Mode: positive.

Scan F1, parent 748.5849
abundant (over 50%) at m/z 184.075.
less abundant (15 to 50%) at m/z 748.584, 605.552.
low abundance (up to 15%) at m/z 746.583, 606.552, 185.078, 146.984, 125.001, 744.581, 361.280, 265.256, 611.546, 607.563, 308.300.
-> Likely formula C41H82NO8P ([M+H]+, ion C41H83NO8P+). Likely class: Glycerophospholipids. Confidence 0.97. It comes off at 16.7 min.
Peak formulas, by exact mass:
  748.584 C41H83NO8P+ precursor
  605.552 C39H73O4+

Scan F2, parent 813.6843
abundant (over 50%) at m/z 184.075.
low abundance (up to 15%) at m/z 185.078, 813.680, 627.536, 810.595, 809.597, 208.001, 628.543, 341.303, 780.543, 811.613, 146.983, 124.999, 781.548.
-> Likely formula C47H93N2O6P ([M+H]+, ion C47H94N2O6P+). Likely class: Sphingolipids. Confidence 0.91. It comes off at 16.9 min.
Peak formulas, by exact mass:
  813.680 C47H94N2O6P+ precursor
  628.543 C37H75NO4P+
  341.303 C21H41O3+

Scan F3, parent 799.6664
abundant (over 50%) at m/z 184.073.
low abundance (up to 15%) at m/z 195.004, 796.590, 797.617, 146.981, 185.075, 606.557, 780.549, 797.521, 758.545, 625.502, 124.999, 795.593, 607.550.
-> Likely formula C46H91N2O6P ([M+H]+, ion C46H92N2O6P+). Confidence 0.91. It comes off at 16.8 min.
Peak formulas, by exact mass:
  606.557 C35H77NO4P+

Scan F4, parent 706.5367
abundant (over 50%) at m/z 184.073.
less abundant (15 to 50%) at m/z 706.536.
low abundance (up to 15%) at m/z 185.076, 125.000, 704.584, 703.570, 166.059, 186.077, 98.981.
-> [M+H]+ of PC 30:0, C38H76NO8P (rule-based lipid annotation). It comes off at 17.0 min.

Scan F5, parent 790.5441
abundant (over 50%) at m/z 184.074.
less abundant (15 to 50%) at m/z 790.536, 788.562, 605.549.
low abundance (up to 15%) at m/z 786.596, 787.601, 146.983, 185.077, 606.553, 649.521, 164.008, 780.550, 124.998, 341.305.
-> Ion formula probably C45H77NO8P+. It comes off at 17.0 min.

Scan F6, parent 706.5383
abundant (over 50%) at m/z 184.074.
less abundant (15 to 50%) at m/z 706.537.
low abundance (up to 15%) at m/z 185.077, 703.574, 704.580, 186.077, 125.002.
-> PC 30:0, C38H76NO8P, [M+H]+; phosphatidylcholine by its class-specific fragments. It comes off at 17.0 min.

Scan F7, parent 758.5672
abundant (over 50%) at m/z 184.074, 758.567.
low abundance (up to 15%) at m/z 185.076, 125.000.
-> Fragments are those of a phosphatidylcholine. Mass fits PC 34:2, C42H80NO8P, as [M+H]+. Only the total of carbons and double bonds is known. It comes off at 16.9 min.

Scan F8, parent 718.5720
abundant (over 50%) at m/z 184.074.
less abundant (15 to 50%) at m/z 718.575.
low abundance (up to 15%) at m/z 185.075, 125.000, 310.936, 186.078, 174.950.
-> Lipid: PC O-32:1 (C40H80NO7P, [M+H]+). It comes off at 17.0 min.

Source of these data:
Source: Homo sapiens
Acquired on: maXis
Preparation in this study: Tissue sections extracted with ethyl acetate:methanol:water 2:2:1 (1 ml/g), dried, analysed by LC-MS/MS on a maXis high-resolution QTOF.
Clinical group: cystic fibrosis
Material: lung tissue
Extract: ethyl acetate:methanol:water 2:2:1
Dataset: Cystic Fibrosis Human lung tissue
Accession: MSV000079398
